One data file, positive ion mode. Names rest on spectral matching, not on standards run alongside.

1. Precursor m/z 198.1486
70-100%: 56.0499 [C3H6N+] 180.1380 [C11H18NO+ loss of H2O] 198.1486 [precursor]. 30-70%: 70.0290 [C3H4NO+] 93.0699 [C7H9+] 122.0317 135.0803 [C9H11O+ loss of C2H9NO] 152.0810 152.1069 [C9H14NO+ loss of C2H6O]. 10-30%: 67.0545 [C5H7+] 70.0654 [C4H8N+] 79.0544 [C6H7+] 81.0700 [C6H9+] 91.0540 [C7H7+] 95.0490 [C6H7O+] 95.0855 [C7H11+] 107.0853 [C8H11+ loss of C3H9NO2] 121.0282 123.0333 135.1166 [C10H15+ loss of CH5NO2] 137.0597 139.0387 151.0755 153.0913 [C9H13O2+ loss of C2H7N] 163.0872 179.0697 180.1018 181.0834.
-> The ion is C11H20NO2+. Confidence 0.99. Retention time: 2.3 min.

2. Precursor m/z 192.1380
70-100%: 192.1380 [precursor]. 30-70%: 84.0808 [C5H10N+] 105.0698 [C8H9+ loss of C4H9NO] 146.0599. 0-10%: 69.0701 [C5H9+] 131.0855 [C10H11+ loss of C2H7NO] 133.0647 [C9H9O+ loss of C3H9N] 133.1010 [C10H13+ loss of C2H5NO] 145.1008 [C11H13+ loss of CH5NO] 174.1274 [C12H16N+ loss of H2O] 175.0766.
-> The ion is C12H18NO+. Confidence 0.99. Retention time: 2.3 min.

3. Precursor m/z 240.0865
70-100%: 190.0497 [C10H8NO3+ loss of CH6O2] 222.0758 [C11H12NO4+ loss of H2O]. 30-70%: 105.0334 [C7H5O+] 114.0661 194.0800 [C10H12NO3+ loss of CH2O2]. 10-30%: 127.1116 163.0755 [C10H11O2+ loss of CH3NO3] 180.0650 [C9H10NO3+ loss of C2H4O2] 208.0603 [C10H10NO4+ loss of CH4O]. 0-10%: 70.0652 [C4H8N+] 71.0494 [C4H7O+] 85.0284 [C4H5O2+] 89.0596 [C4H9O2+] 91.0542 [C7H7+] 117.0697 [C9H9+] 123.0440 [C7H7O2+] 126.0544 [C6H8NO2+] 131.0490 [C9H7O+] 134.0963 [C9H12N+] 135.0804 [C9H11O+] 138.0673 152.0707 [C8H10NO2+ loss of C3H4O3] 177.0905 181.0851 [C10H13O3+ loss of CHNO2] 205.0858 205.1224 223.0966 240.0890 [precursor].
-> Ion C11H14NO5+, likely [M+H]+ of C11H13NO5; structure open. Confidence 0.98. Retention time: 2.4 min.

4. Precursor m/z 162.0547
70-100%: 118.0649 [C8H8N+ loss of CO2]. 30-70%: 162.0548 [precursor]. 10-30%: 144.0442 [C9H6NO+ loss of H2O]. 0-10%: 91.0541 [C7H7+ loss of C2HNO2] 116.0493 [C8H6N+ loss of CH2O2] 119.0684 134.0599 [C8H8NO+ loss of CO].
-> [M+H]+ of Indole-3-carboxylic acid (C9H7NO2); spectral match. O=C(O)c1c[nH]c2ccccc12. Retention time: 2.4 min.

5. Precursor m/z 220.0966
70-100%: 91.0541 [C7H7+]. 30-70%: 102.0548 [C4H8NO2+] 192.0653 [C10H10NO3+ loss of C2H4]. 10-30%: 74.0602 [C3H8NO+] 119.0854 [C9H11+] 137.0960 [C9H13O+ loss of C3HNO2] 201.1119. 0-10%: 83.0491 [C5H7O+] 95.0853 [C7H11+] 132.9695 138.0994 149.9960 165.0908 [C10H13O2+ loss of C2HNO] 174.0548 [C10H8NO2+ loss of C2H6O].
-> The ion is C12H14NO3+. Confidence 1.00. Retention time: 2.4 min.

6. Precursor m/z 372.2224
70-100%: 99.0439 [C5H7O2+]. 10-30%: 89.0596 [C4H9O2+] 117.0544 [C5H9O3+]. 0-10%: 73.0286 [C3H5O2+] 133.0858 [C6H13O3+] 161.0808 [C7H13O4+] 197.1157.
-> Ion C15H34NO9+, likely [M+NH4]+ of C15H30O9; structure open. Class: Carboxylic acids and derivatives. Confidence 0.98. Retention time: 2.5 min.
Ranked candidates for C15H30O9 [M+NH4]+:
  0.30 O=C(O)CCOCCOCCOCCOCCOCCOCCO
  0.08 O=C(CCOCCOCCOCCO)OCCOCCOCCO (in silico)
  0.62 other

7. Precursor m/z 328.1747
70-100%: 128.0704 [C6H10NO2+] 282.1692 [C15H24NO4+ loss of CH2O2] 328.1750 [precursor]. 10-30%: 82.0651 [C5H8N+] 85.0284 [C4H5O2+] 121.0283 [C7H5O2+] 152.0704 [C8H10NO2+] 153.0545 [C8H9O3+] 264.1589 [C15H22NO3+ loss of CH2O2 + H2O]. 0-10%: 84.0808 [C5H10N+] 88.0393 [C3H6NO2+] 93.0334 [C6H5O+] 182.0494 182.0810 [C9H12NO3+] 208.0284 236.1642 [C14H22NO2+ loss of C2H4O4] 283.1724 310.1644 [C16H24NO5+ loss of H2O].
-> Ion C16H26NO6+, likely [M+H]+ of C16H25NO6; structure open. Confidence 0.84. Retention time: 2.5 min.

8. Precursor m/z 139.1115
70-100%: 57.0339 [C3H5O+ loss of C6H10]. 30-70%: 56.9652 81.0699 [C6H9+ loss of C3H6O] 93.0698 [C7H9+ loss of C2H6O] 95.0854 [C7H11+ loss of C2H4O] 98.0236 121.0395 121.1010 [C9H13+ loss of H2O] 122.0599 135.0075. 10-30%: 59.0495 [C3H7O+ loss of C6H8] 61.0399 69.0701 [C5H9+ loss of C4H6O] 79.0543 [C6H7+ loss of C3H8O] 83.0491 [C5H7O+ loss of C4H8] 89.0183 94.0650 95.0489 [C6H7O+ loss of C3H8] 97.0647 [C6H9O+ loss of C3H6] 98.9865 110.0601 111.0555 116.9971 121.0759 139.1114 [precursor]. 0-10%: 55.0546 [C4H7+ loss of C5H8O] 67.0545 [C5H7+ loss of C4H8O] 82.0651.
-> Ion C9H15O+, likely [M+H]+ of C9H14O; structure open. Confidence 0.94. Retention time: 2.6 min.

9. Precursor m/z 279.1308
70-100%: 279.1308 [precursor]. 10-30%: 151.0476 [C5H8N2NaO2+] 152.0317 [C5H7NNaO3+] 169.0582 [C5H10N2NaO3+] 262.1044 [C12H17NNaO4+ loss of NH3]. 0-10%: 84.0444 [C4H6NO+] 91.0543 [C7H7+] 110.0711 123.0527 [C4H8N2NaO+] 124.0366 [C4H7NNaO2+] 125.0595 [C7H9O2+] 130.0500 [C5H8NO3+] 143.0699 [C7H11O3+] 143.0819 [C6H11N2O2+] 144.0653 [C6H10NO3+] 156.0766 161.0958 [C11H13O+] 165.0908 [C10H13O2+] 179.1065 [C11H15O2+] 189.0909 [C12H13O2+ loss of H7N2NaO2] 207.1014 [C12H15O3+ loss of H5N2NaO] 225.1119 [C12H17O4+ loss of H3N2Na] 226.1155 234.1098 [C11H17NNaO3+ loss of CH3NO] 234.1604 243.1224 244.1261 263.1063.
-> Ion C12H20N2NaO4+, likely [M+Na]+ of C12H20N2O4; structure open. Confidence 0.93. Retention time: 2.6 min.
Ranked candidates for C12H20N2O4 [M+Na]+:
  0.12 5-amino-2-(hept-2-enoylamino)-5-oxopentanoic acid, CCCCC=CC(=O)NC(CCC(N)=O)C(=O)O (in silico)
  0.04 N(2)-[(2E)-3-methylhex-2-enoyl]-glutamine, CCCC(C)=CC(=O)NC(CCC(N)=O)C(=O)O
  0.84 other

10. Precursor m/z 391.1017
70-100%: 215.0700 [C13H11O3+]. 30-70%: 137.0231 [C7H5O3+]. 10-30%: 133.0645 [C9H9O+] 149.0232 [C8H5O3+] 179.0699 [C10H11O3+]. 0-10%: 105.0333 [C7H5O+] 105.0697 [C8H9+] 113.0595 [C6H9O2+] 131.0701 [C6H11O3+] 199.0963 216.0734.
-> The ion is C19H19O9+. Confidence 1.00. Retention time: 2.6 min.

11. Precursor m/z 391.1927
70-100%: 391.1931 [precursor]. 30-70%: 149.0232 [C8H5O3+]. 10-30%: 85.0284 [C4H5O2+] 163.0751 [C10H11O2+] 181.0857 [C10H13O3+] 199.0961 [C10H15O4+]. 0-10%: 57.0703 [C4H9+] 60.0811 71.0857 [C5H11+] 93.0697 [C7H9+] 105.0697 [C8H9+] 107.0853 [C8H11+] 114.0659 117.0696 [C9H9+] 121.0644 [C8H9O+] 133.0647 [C9H9O+] 135.0802 [C9H11O+] 139.0752 [C8H11O2+] 153.0907 [C9H13O2+] 167.0336 [C8H7O4+] 179.0701 [C10H11O3+] 197.0808 [C10H13O4+] 197.1163 [C11H17O3+] 215.0701 302.2221 330.2260 346.2128 347.2155.
-> Ion C16H32NaO9+, likely [M+Na]+ of C16H32O9; structure open. Another ion of the same compound would help confirm this. Confidence 0.91. Retention time: 2.7 min.

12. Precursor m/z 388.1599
70-100%: 195.1014 [C11H15O3+]. 10-30%: 91.0540 [C7H7+] 135.0441 [C8H7O2+] 177.0908 [C11H13O2+] 211.0940. 0-10%: 85.0284 [C4H5O2+] 114.0662 133.1011 [C10H13+] 141.0179 [C6H5O4+] 147.1166 [C11H15+] 166.1222 [C10H16NO+] 196.1053 212.0977 212.1278 [C11H18NO3+].
-> Ion C17H26NO9+, likely [M+NH4]+ of C17H22O9; structure open. Confidence 0.95. Retention time: 2.7 min.

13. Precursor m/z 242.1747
70-100%: 224.1643 [C13H22NO2+ loss of H2O]. 30-70%: 161.0959 [C11H13O+ loss of C2H11NO2] 206.1539 [C13H20NO+ loss of 2 H2O] 242.1748 [precursor]. 10-30%: 56.0499 [C3H6N+] 67.0545 [C5H7+] 79.0543 [C6H7+] 81.0699 [C6H9+] 82.0652 [C5H8N+] 91.0542 [C7H7+] 93.0699 [C7H9+] 94.0650 [C6H8N+] 95.0852 [C7H11+] 105.0697 [C8H9+] 107.0855 [C8H11+] 119.0854 [C9H11+] 121.1008 [C9H13+] 130.0497 [C5H8NO3+] 133.1008 [C10H13+] 147.1168 [C11H15+ loss of C2H9NO3] 149.0960 [C10H13O+ loss of C3H11NO2] 179.1064 [C11H15O2+ loss of C2H9NO] 189.0911 194.1539 [C12H20NO+ loss of CH4O2] 207.1019 212.1644 [C12H22NO2+ loss of CH2O] 224.1048. 0-10%: 171.1151.
-> The ion is C13H24NO3+. Confidence 0.97. Retention time: 2.8 min.

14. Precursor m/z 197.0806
70-100%: 151.0753 [C9H11O2+ loss of CH2O2] 179.0701 [C10H11O3+ loss of H2O]. 30-70%: 137.0596 [C8H9O2+ loss of C2H4O2]. 0-10%: 95.0854 121.0646 [C8H9O+ loss of C2H4O3] 123.0803 [C8H11O+ loss of C2H2O3] 152.0794 180.0738.
-> Level 3: C10H12O4 | [M+H]+ | Xanthoxylin or isomer | c1(C(C)=O)c(O)cc(OC)cc1OC. Retention time: 2.8 min.

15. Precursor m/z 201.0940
70-100%: 81.0699 [C6H9+] 95.0854 [C7H11+]. 10-30%: 99.0803 [C6H11O+] 119.0854 [C9H11+ loss of CH6O2S] 123.0802 [C8H11O+ loss of C2H6OS] 132.9693 159.0915. 0-10%: 67.0545 [C5H7+] 79.0543 [C6H7+] 93.0697 [C7H9+] 105.0698 [C8H9+ loss of C2H8O2S] 116.9743 137.0961 [C9H13O+ loss of CH4OS] 150.9798 178.9745.
-> The ion is C10H17O2S+. Confidence 0.96. Retention time: 2.9 min.

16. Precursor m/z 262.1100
70-100%: 95.0854 [C7H11+]. 30-70%: 141.0908 [C8H13O2+]. 10-30%: 61.0400 123.0803 [C8H11O+] 216.1051 [C10H18NO2S+ loss of CH2O2]. 0-10%: 67.0545 [C5H7+] 81.0700 [C6H9+] 96.0887 112.1119 [C7H14N+] 122.0268 [C3H8NO2S+] 244.0995 [C11H18NO3S+ loss of H2O] 262.1100 [precursor].
-> Ion C11H20NO4S+, likely [M+H]+ of C11H19NO4S; structure open. Class: Carboxylic acids and derivatives. Confidence 0.94. Retention time: 2.9 min.

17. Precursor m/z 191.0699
70-100%: 191.0699 [precursor]. 30-70%: 163.0751 [C10H11O2+ loss of CO]. 10-30%: 131.0853 133.0646 [C9H9O+ loss of C2H2O2] 145.1010 148.0516 [C9H8O2+•] 173.0957. 0-10%: 67.0544 [C5H7+] 79.0543 [C6H7+] 91.0541 [C7H7+] 95.0490 [C6H7O+ loss of C5H4O2] 103.0541 [C8H7+ loss of C3H4O3] 105.0698 [C8H9+ loss of C3H2O3] 107.0489 [C7H7O+ loss of C4H4O2] 117.0697 [C9H9+ loss of C2H2O3] 119.0490 [C8H7O+ loss of C3H4O2] 120.0569 132.0567 135.0802 [C9H11O+ loss of C2O2] 155.0853 160.0517 [C10H8O2+•] 163.1114 164.0785 176.0466 [C10H8O3+•].
-> The ion is C11H11O3+. Confidence 1.00. Retention time: 3.0 min.

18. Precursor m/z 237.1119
70-100%: 133.0646 [C9H9O+] 179.0700 [C10H11O3+ loss of C3H6O]. 30-70%: 85.0648 [C5H9O+] 93.0698 [C7H9+] 137.0595 [C8H9O2+] 177.0907 [C11H13O2+ loss of C2H4O2] 191.1062 [C12H15O2+ loss of CH2O2]. 10-30%: 61.0400 81.0699 [C6H9+] 91.0540 [C7H7+] 95.0490 [C6H7O+] 95.0854 [C7H11+] 100.0755 107.0853 [C8H11+] 109.1010 [C8H13+] 113.0595 [C6H9O2+] 133.1010 [C10H13+] 135.0802 [C9H11O+] 219.1006 [C13H15O3+ loss of H2O]. 0-10%: 105.0698 [C8H9+] 109.0647 [C7H9O+] 119.0854 [C9H11+] 121.0645 [C8H9O+] 123.1167 [C9H15+] 149.0960 [C10H13O+ loss of C3H4O3] 151.1115 [C10H15O+ loss of C3H2O3] 161.0594 [C10H9O2+ loss of C3H8O2] 219.1736.
-> Ion C13H17O4+, likely [M+H]+ of C13H16O4; structure open. Confidence 0.79. Retention time: 3.0 min.

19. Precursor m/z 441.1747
70-100%: 247.1326 [C15H19O3+]. 30-70%: 151.0753 [C9H11O2+] 187.1115 [C13H15O+] 201.1271 [C14H17O+] 229.1221 [C15H17O2+]. 10-30%: 102.0912 114.0662 121.0647 [C8H9O+] 135.0803 [C9H11O+] 149.0960 [C10H13O+] 163.0751 [C10H11O2+] 173.1325 [C13H17+] 205.1221 [C13H17O2+] 219.1382 [C14H19O2+]. 0-10%: 69.0337 [C4H5O+] 81.0700 [C6H9+] 83.0492 [C5H7O+] 109.0283 [C6H5O2+] 109.0648 [C7H9O+] 123.1166 [C9H15+] 129.0544 [C6H9O3+] 159.1169 [C12H15+] 173.0961 [C12H13O+] 191.0697 [C11H11O3+] 211.1115 [C15H15O+] 248.1354 264.1953 265.1411.
-> Ion C21H29O10+, likely [M+H]+ of C21H28O10; structure open. Confidence 0.97. Retention time: 3.0 min.

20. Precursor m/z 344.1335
70-100%: 85.0284 [C4H5O2+]. 30-70%: 151.0752 [C9H11O2+] 239.1274 [C13H19O4+]. 10-30%: 60.0811 137.0959 [C9H13O+]. 0-10%: 95.0854 [C7H11+] 109.1010 [C8H13+] 119.0489 [C8H7O+] 119.0854 [C9H11+] 144.1018 147.1166 [C11H15+] 165.1272 [C11H17O+].
-> The ion is C15H22NO8+. Class: Organooxygen compounds. Confidence 1.00. Retention time: 3.0 min.

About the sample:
Sample origin: Homo sapiens
Acquired on: Q Exactive
Study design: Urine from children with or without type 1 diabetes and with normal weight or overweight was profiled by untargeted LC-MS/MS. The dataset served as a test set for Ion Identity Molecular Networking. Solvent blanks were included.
Sample: material: urine; method: C18 RP-UHPLC, positive mode, Q Exactive; clinical group: no diabetes, overweight
Data set: IIN - Seed Urine Data
Tags: Urine, Diabetes, Human
